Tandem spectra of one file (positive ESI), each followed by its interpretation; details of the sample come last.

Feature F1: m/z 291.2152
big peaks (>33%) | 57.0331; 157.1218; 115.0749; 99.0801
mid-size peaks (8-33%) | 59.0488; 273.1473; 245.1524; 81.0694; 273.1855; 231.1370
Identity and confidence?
Likely formula C15H30O5 ([M+H]+, ion C15H31O5+). Observed at 11.5 min.
Ranked candidates for C15H30O5 [M+H]+: C=CCOCC(C)OCC(C)OCC(C)OCC(C)O, p=40%; 2-[2-[2-(2-prop-2-enoxypropoxy)propoxy]propoxy]propan-1-ol, C=CCOC(C)COC(C)COC(C)COC(C)CO, p=18%; not listed, p=42%
Peak formulas, by exact mass: 57.0331 C3H5O+; 59.0488 C3H7O+; 81.0694 C6H9+; 99.0801 C6H11O+; 115.0749 C6H11O2+; 157.1218 C9H17O2+

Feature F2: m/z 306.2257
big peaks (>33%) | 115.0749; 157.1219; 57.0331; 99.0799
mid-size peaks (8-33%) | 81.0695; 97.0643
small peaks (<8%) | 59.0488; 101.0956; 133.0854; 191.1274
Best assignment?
Likely formula C15H28O5 ([M+NH4]+, ion C15H32NO5+). Observed at 11.8 min.
Ranked candidates for C15H28O5 [M+NH4]+: C=CCOCC(C)OCC(C)OCC(C)OCC1CO1 (in silico), p=9%; C=CCOC(C)COC(C)COC(C)COCC1CO1, p=4%; not listed, p=87%
Peak formulas, by exact mass: 57.0331 C3H5O+; 59.0488 C3H7O+; 81.0695 C6H9+; 97.0643 C6H9O+; 99.0799 C6H11O+; 101.0956 C6H13O+; 115.0749 C6H11O2+; 133.0854 C6H13O3+; 157.1219 C9H17O2+; 191.1274 C9H19O4+

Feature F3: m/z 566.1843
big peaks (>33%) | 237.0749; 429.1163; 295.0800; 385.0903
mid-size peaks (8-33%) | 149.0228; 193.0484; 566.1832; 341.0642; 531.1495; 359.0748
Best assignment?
Likely formula C26H28O13 ([M+NH4]+, ion C26H32NO13+). Observed at 11.5 min.
Peak formulas, by exact mass: 149.0228 C8H5O3+; 193.0484 C10H9O4+; 237.0749 C12H13O5+; 295.0800 C14H15O7+; 341.0642 C18H13O7+; 359.0748 C18H15O8+; 385.0903 C20H17O8+; 429.1163 C22H21O9+; 531.1495 C26H27O12+; 566.1832 C26H32NO13+ precursor

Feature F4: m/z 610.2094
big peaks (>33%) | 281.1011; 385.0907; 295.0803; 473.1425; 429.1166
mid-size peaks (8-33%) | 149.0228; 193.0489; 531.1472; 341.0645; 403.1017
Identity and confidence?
Likely formula C28H32O14 ([M+NH4]+, ion C28H36NO14+). Class: Carboxylic acids and derivatives. Observed at 11.8 min.
Peak formulas, by exact mass: 149.0228 C8H5O3+; 193.0489 C10H9O4+; 281.1011 C14H17O6+; 295.0803 C14H15O7+; 341.0645 C18H13O7+; 385.0907 C20H17O8+; 403.1017 C20H19O9+; 429.1166 C22H21O9+; 473.1425 C24H25O10+; 531.1472 C26H27O12+

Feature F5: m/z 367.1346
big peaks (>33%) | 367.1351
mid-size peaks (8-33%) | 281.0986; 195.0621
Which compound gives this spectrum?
Composition C16H24NaO8+; not identified further. Observed at 12.2 min.
Peak formulas, by exact mass: 195.0621 C8H12NaO4+; 281.0986 C12H18NaO6+; 367.1351 C16H24NaO8+ precursor

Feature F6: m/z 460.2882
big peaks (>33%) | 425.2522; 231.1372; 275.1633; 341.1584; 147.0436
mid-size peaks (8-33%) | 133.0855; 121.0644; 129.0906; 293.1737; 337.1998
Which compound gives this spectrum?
Likely formula C23H38O8 ([M+NH4]+, ion C23H42NO8+). Class: Organooxygen compounds. Observed at 12.1 min.
Peak formulas, by exact mass: 121.0644 C8H9O+; 129.0906 C7H13O2+; 133.0855 C6H13O3+; 147.0436 C9H7O2+; 231.1372 C15H19O2+; 425.2522 C23H37O7+

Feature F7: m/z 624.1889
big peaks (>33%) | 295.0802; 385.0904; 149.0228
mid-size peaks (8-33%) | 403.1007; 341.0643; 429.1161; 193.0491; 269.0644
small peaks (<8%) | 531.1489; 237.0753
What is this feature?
Likely formula C28H30O15 ([M+NH4]+, ion C28H34NO15+). Observed at 12.0 min.
Peak formulas, by exact mass: 149.0228 C8H5O3+; 193.0491 C10H9O4+; 269.0644 C12H13O7+; 295.0802 C14H15O7+; 341.0643 C18H13O7+; 385.0904 C20H17O8+; 403.1007 C20H19O9+; 429.1161 C22H21O9+

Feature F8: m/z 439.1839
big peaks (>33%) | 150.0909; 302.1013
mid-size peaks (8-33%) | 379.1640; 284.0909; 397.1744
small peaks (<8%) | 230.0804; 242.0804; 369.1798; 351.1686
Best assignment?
Composition C24H27N2O6+; not identified further. Observed at 11.8 min.
Peak formulas, by exact mass: 150.0909 C9H12NO+; 230.0804 C13H12NO3+; 242.0804 C14H12NO3+; 284.0909 C16H14NO4+; 302.1013 C16H16NO5+; 379.1640 C22H23N2O4+; 397.1744 C22H25N2O5+

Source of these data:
Source given for the study: environmental samples
MS platform: LTQ Orbitrap Elite
Preparation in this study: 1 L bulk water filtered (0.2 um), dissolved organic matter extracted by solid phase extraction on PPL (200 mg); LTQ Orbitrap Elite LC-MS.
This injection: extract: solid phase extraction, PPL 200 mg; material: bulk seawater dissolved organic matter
Project: IIN - SeaScape2019 Bloom1+2 Bulk Water Community Metabolome (DOM)
Keywords: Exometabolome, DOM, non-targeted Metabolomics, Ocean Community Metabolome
